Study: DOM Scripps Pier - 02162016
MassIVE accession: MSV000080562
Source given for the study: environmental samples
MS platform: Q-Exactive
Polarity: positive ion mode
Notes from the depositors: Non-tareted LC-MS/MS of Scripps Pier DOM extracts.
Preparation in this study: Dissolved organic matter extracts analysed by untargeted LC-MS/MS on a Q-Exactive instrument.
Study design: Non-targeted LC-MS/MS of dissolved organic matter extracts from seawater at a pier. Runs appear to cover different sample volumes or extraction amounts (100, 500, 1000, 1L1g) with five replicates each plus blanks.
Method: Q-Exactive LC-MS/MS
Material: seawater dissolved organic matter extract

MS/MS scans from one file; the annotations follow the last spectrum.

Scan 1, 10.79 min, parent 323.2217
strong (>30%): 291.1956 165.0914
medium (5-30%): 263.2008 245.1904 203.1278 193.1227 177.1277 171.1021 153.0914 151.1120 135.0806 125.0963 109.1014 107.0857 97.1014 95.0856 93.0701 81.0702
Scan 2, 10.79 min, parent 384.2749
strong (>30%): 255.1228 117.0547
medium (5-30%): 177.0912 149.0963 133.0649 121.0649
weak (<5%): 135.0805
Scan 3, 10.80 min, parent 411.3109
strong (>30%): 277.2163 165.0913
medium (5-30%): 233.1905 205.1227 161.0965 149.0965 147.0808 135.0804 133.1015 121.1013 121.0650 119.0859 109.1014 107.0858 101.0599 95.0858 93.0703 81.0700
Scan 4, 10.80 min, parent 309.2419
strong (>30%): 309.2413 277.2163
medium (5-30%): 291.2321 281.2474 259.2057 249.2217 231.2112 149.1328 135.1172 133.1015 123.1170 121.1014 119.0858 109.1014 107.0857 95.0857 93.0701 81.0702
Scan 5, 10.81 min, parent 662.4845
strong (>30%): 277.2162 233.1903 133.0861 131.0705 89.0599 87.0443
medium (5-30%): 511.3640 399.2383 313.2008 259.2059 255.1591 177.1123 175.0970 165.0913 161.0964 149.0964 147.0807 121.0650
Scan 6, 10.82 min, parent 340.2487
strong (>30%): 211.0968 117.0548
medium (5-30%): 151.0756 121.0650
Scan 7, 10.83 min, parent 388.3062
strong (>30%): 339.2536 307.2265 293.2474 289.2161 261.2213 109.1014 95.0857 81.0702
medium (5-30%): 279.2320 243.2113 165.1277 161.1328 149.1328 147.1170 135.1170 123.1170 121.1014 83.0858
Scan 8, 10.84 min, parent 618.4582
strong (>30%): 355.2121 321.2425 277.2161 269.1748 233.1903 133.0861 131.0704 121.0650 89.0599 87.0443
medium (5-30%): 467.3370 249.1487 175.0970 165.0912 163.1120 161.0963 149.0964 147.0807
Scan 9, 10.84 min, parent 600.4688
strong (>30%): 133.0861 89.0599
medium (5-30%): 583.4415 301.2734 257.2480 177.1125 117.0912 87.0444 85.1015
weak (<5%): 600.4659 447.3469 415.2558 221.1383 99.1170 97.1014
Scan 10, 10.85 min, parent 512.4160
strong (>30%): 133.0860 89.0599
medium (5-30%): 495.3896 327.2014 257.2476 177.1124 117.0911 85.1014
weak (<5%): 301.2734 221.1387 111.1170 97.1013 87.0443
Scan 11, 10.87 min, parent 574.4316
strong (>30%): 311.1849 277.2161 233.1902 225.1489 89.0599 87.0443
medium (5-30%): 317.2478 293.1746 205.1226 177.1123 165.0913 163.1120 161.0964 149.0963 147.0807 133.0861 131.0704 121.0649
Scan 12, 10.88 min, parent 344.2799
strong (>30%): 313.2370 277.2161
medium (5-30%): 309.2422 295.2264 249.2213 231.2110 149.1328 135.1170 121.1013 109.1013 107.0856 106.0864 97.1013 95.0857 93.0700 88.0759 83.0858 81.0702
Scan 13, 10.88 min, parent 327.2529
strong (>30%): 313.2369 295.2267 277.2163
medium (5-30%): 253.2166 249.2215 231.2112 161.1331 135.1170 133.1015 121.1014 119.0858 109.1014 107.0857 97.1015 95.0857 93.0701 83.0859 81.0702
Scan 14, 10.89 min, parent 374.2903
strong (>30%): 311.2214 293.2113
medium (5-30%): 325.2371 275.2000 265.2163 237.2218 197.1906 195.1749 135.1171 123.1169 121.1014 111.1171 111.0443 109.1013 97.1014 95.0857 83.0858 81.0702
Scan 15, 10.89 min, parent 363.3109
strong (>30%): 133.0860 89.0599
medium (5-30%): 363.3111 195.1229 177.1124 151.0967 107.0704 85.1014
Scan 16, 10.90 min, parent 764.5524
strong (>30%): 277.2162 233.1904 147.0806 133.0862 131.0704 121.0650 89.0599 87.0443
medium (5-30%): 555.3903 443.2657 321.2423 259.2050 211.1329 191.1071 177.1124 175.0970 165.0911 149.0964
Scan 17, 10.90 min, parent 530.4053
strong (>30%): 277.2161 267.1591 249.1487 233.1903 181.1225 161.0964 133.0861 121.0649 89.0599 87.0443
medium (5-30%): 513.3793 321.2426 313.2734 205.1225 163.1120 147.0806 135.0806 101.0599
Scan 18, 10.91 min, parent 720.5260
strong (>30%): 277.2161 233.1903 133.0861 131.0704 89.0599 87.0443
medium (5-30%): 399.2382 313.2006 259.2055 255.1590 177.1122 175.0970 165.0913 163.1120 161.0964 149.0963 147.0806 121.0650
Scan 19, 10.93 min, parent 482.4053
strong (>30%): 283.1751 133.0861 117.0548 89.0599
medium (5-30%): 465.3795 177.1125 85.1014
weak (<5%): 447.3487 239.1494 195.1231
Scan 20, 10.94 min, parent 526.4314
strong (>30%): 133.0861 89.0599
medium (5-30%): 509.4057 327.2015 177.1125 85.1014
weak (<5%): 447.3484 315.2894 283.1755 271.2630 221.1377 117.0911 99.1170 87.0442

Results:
1 (323.2217): Ion C19H31O4+, likely [M+H]+ of C19H30O4; structure open. (p = 0.97).
Assigned peaks: 81.0702 C6H9+; 93.0701 C7H9+; 95.0856 C7H11+; 97.1014 C7H13+; 107.0857 C8H11+; 109.1014 C8H13+; 125.0963 C8H13O+; 135.0806 C9H11O+; 151.1120 C10H15O+; 153.0914 C9H13O2+; 165.0914 C10H13O2+; 171.1021 C9H15O3+; 177.1277 C12H17O+; 193.1227 C12H17O2+; 203.1278 C10H19O4+; 245.1904 C17H25O+; 263.2008 C17H27O2+; 291.1956 C18H27O3+
2 (384.2749): Composition C21H38NO5+; not identified further. Likely class: Benzene and substituted derivatives. (p = 1.00).
Assigned peaks: 117.0547 C5H9O3+; 121.0649 C8H9O+; 133.0649 C9H9O+; 149.0963 C10H13O+; 177.0912 C11H13O2+; 255.1228 C13H19O5+
3 (411.3109): Ion C24H43O5+, likely [M+H]+ of C24H42O5; structure open. (p = 0.83).
Assigned peaks: 81.0700 C6H9+; 93.0703 C7H9+; 95.0858 C7H11+; 101.0599 C5H9O2+; 107.0858 C8H11+; 109.1014 C8H13+; 119.0859 C9H11+; 121.0650 C8H9O+; 121.1013 C9H13+; 133.1015 C10H13+; 135.0804 C9H11O+; 147.0808 C10H11O+; 149.0965 C10H13O+; 161.0965 C11H13O+; 165.0913 C10H13O2+; 205.1227 C13H17O2+; 233.1905 C16H25O+; 277.2163 C18H29O2+
4 (309.2419): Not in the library, but it fragments like Methyl jasmonate (CCC=CCC1C(=O)CCC1CC(=O)OC) offset by +84.0939 = +C6H12. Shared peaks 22, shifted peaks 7. Formula C19H32O3, [M+H]+. Treat the relationship as a lead only.
Assigned peaks: 81.0702 C6H9+; 93.0701 C7H9+; 95.0857 C7H11+; 107.0857 C8H11+; 109.1014 C8H13+; 119.0858 C9H11+; 121.1014 C9H13+; 123.1170 C9H15+; 133.1015 C10H13+; 149.1328 C11H17+; 231.2112 C17H27+; 249.2217 C17H29O+; 259.2057 C18H27O+; 277.2163 C18H29O2+; 291.2321 C19H31O2+; 309.2413 C19H33O3+ precursor
5 (662.4845): Ion C35H68NO10+, likely [M+NH4]+ of C35H64O10; structure open. (p = 0.96).
Assigned peaks: 87.0443 C4H7O2+; 121.0650 C8H9O+; 131.0705 C6H11O3+; 147.0807 C10H11O+; 149.0964 C10H13O+; 161.0964 C11H13O+; 165.0913 C10H13O2+; 175.0970 C8H15O4+; 233.1903 C16H25O+; 255.1591 C14H23O4+; 259.2059 C18H27O+; 277.2162 C18H29O2+; 313.2008 C17H29O5+
6 (340.2487): Composition C19H34NO4+; not identified further. Likely class: Benzene and substituted derivatives. (p = 1.00).
Assigned peaks: 117.0548 C5H9O3+; 121.0650 C8H9O+; 151.0756 C9H11O2+; 211.0968 C11H15O4+
7 (388.3062): Ion C21H42NO5+, likely [M+NH4]+ of C21H38O5; structure open. (p = 0.99).
Assigned peaks: 81.0702 C6H9+; 83.0858 C6H11+; 95.0857 C7H11+; 109.1014 C8H13+; 121.1014 C9H13+; 123.1170 C9H15+; 135.1170 C10H15+; 147.1170 C11H15+; 149.1328 C11H17+; 161.1328 C12H17+; 165.1277 C11H17O+; 243.2113 C18H27+; 261.2213 C18H29O+; 279.2320 C18H31O2+; 289.2161 C19H29O2+; 293.2474 C19H33O2+; 307.2265 C19H31O3+; 339.2536 C20H35O4+
8 (618.4582): Ion C33H64NO9+, likely [M+NH4]+ of C33H60O9; structure open. (p = 0.95).
Assigned peaks: 87.0443 C4H7O2+; 121.0650 C8H9O+; 131.0704 C6H11O3+; 147.0807 C10H11O+; 149.0964 C10H13O+; 161.0963 C11H13O+; 163.1120 C11H15O+; 165.0912 C10H13O2+; 175.0970 C8H15O4+; 233.1903 C16H25O+; 249.1487 C15H21O3+; 269.1748 C15H25O4+; 277.2161 C18H29O2+; 321.2425 C20H33O3+
9 (600.4688): Ion C30H66NO10+, likely [M+NH4]+ of C30H62O10; structure open. Likely class: Organooxygen compounds. (p = 0.97).
Assigned peaks: 85.1015 C6H13+; 87.0444 C4H7O2+; 89.0599 C4H9O2+; 97.1014 C7H13+; 117.0912 C6H13O2+; 133.0861 C6H13O3+; 177.1125 C8H17O4+; 257.2480 C16H33O2+; 301.2734 C18H37O3+; 583.4415 C30H63O10+; 600.4659 C30H66NO10+ precursor
Chance of each structure for C30H62O10 [M+NH4]+: CCCCCCCCCCOCC(C)OCC(C)OCCOCCOCCOCCOCCOCCOCCO (0.51); Polidocanol, CCCCCCCCCCCCOCCOCCOCCOCCOCCOCCOCCOCCOCCO (0.03); not listed (0.46)
10 (512.4160): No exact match. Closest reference: Polidocanol, CCCCCCCCCCCCOCCOCCOCCOCCOCCOCCOCCOCCOCCO ([M+NH4]+ 600.4681), shifted by -88.0524 (-C4H8O2). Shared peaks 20, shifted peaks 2. So [M+NH4]+ of C26H54O8. The link is tentative.
Assigned peaks: 85.1014 C6H13+; 87.0443 C4H7O2+; 89.0599 C4H9O2+; 97.1013 C7H13+; 111.1170 C8H15+; 117.0911 C6H13O2+; 133.0860 C6H13O3+; 177.1124 C8H17O4+; 221.1387 C10H21O5+; 257.2476 C16H33O2+; 327.2014 C14H31O8+; 495.3896 C26H55O8+
11 (574.4316): Ion C31H60NO8+, likely [M+NH4]+ of C31H56O8; structure open.
Assigned peaks: 87.0443 C4H7O2+; 121.0649 C8H9O+; 131.0704 C6H11O3+; 147.0807 C10H11O+; 149.0963 C10H13O+; 161.0964 C11H13O+; 163.1120 C11H15O+; 165.0913 C10H13O2+; 205.1226 C13H17O2+; 225.1489 C13H21O3+; 233.1902 C16H25O+; 277.2161 C18H29O2+; 293.1746 C17H25O4+; 311.1849 C17H27O5+
12 (344.2799): Composition C19H38NO4+; not identified further.
Assigned peaks: 81.0702 C6H9+; 83.0858 C6H11+; 93.0700 C7H9+; 95.0857 C7H11+; 97.1013 C7H13+; 107.0856 C8H11+; 109.1013 C8H13+; 121.1013 C9H13+; 135.1170 C10H15+; 149.1328 C11H17+; 231.2110 C17H27+; 249.2213 C17H29O+; 277.2161 C18H29O2+; 295.2264 C18H31O3+; 309.2422 C19H33O3+; 313.2370 C18H33O4+
13 (327.2529): Composition C19H35O4+; not identified further. (p = 1.00).
Assigned peaks: 81.0702 C6H9+; 83.0859 C6H11+; 93.0701 C7H9+; 95.0857 C7H11+; 97.1015 C7H13+; 107.0857 C8H11+; 109.1014 C8H13+; 119.0858 C9H11+; 121.1014 C9H13+; 133.1015 C10H13+; 135.1170 C10H15+; 161.1331 C12H17+; 231.2112 C17H27+; 249.2215 C17H29O+; 253.2166 C16H29O2+; 277.2163 C18H29O2+; 295.2267 C18H31O3+; 313.2369 C18H33O4+
14 (374.2903): Ion C20H40NO5+, likely [M+NH4]+ of C20H36O5; structure open.
Assigned peaks: 81.0702 C6H9+; 83.0858 C6H11+; 95.0857 C7H11+; 97.1014 C7H13+; 109.1013 C8H13+; 111.0443 C6H7O2+; 111.1171 C8H15+; 121.1014 C9H13+; 123.1169 C9H15+; 135.1171 C10H15+; 195.1749 C13H23O+; 197.1906 C13H25O+; 237.2218 C16H29O+; 265.2163 C17H29O2+; 275.2000 C18H27O2+; 293.2113 C18H29O3+; 311.2214 C18H31O4+; 325.2371 C19H33O4+
15 (363.3109): Composition C20H43O5+; not identified further. Likely class: Organooxygen compounds.
Assigned peaks: 85.1014 C6H13+; 107.0704 C4H11O3+; 151.0967 C6H15O4+; 195.1229 C8H19O5+; 363.3111 C20H43O5+ precursor
16 (764.5524): Ion C40H78NO12+, likely [M+NH4]+ of C40H74O12; structure open. (p = 0.95).
Assigned peaks: 87.0443 C4H7O2+; 89.0599 C4H9O2+; 121.0650 C8H9O+; 131.0704 C6H11O3+; 133.0862 C6H13O3+; 147.0806 C10H11O+; 149.0964 C10H13O+; 165.0911 C10H13O2+; 175.0970 C8H15O4+; 177.1124 C8H17O4+; 191.1071 C12H15O2+; 211.1329 C12H19O3+; 233.1904 C16H25O+; 259.2050 C18H27O+; 277.2162 C18H29O2+; 321.2423 C20H33O3+
17 (530.4053): Composition C29H56NO7+; not identified further. (p = 0.99).
Assigned peaks: 87.0443 C4H7O2+; 101.0599 C5H9O2+; 121.0649 C8H9O+; 135.0806 C9H11O+; 147.0806 C10H11O+; 161.0964 C11H13O+; 163.1120 C11H15O+; 181.1225 C11H17O2+; 205.1225 C13H17O2+; 233.1903 C16H25O+; 249.1487 C15H21O3+; 267.1591 C15H23O4+; 277.2161 C18H29O2+; 313.2734 C19H37O3+; 513.3793 C29H53O7+
18 (720.5260): Ion C38H74NO11+, likely [M+NH4]+ of C38H70O11; structure open. (p = 0.93).
Assigned peaks: 87.0443 C4H7O2+; 121.0650 C8H9O+; 131.0704 C6H11O3+; 147.0806 C10H11O+; 149.0963 C10H13O+; 161.0964 C11H13O+; 163.1120 C11H15O+; 165.0913 C10H13O2+; 175.0970 C8H15O4+; 233.1903 C16H25O+; 255.1590 C14H23O4+; 259.2055 C18H27O+; 277.2161 C18H29O2+; 313.2006 C17H29O5+
19 (482.4053): Ion C25H56NO7+, likely [M+NH4]+ of C25H52O7; structure open. Likely class: Organooxygen compounds. (p = 0.98).
Assigned peaks: 85.1014 C6H13+; 117.0548 C5H9O3+; 195.1231 C8H19O5+; 239.1494 C10H23O6+; 283.1751 C12H27O7+; 465.3795 C25H53O7+
Chance of each structure for C25H52O7 [M+NH4]+: CCCCCCCCCCCCCOCCOCCOCCOCCOCCOCCO (0.30); CC(C)CCCCCCCCCCOCCOCCOCCOCCOCCOCCO (0.12); not listed (0.58)
20 (526.4314): Ion C27H60NO8+, likely [M+NH4]+ of C27H56O8; structure open. Likely class: Organooxygen compounds.
Assigned peaks: 85.1014 C6H13+; 87.0442 C4H7O2+; 327.2015 C14H31O8+; 509.4057 C27H57O8+
Chance of each structure for C27H56O8 [M+NH4]+: CCCCCCCCCCCCCOCCOCCOCCOCCOCCOCCOCCO (0.19); CCCCCCCCCCCC(C)OCCOCCOCCOCCOCCOCCOCCO (in silico) (0.10); not listed (0.71)
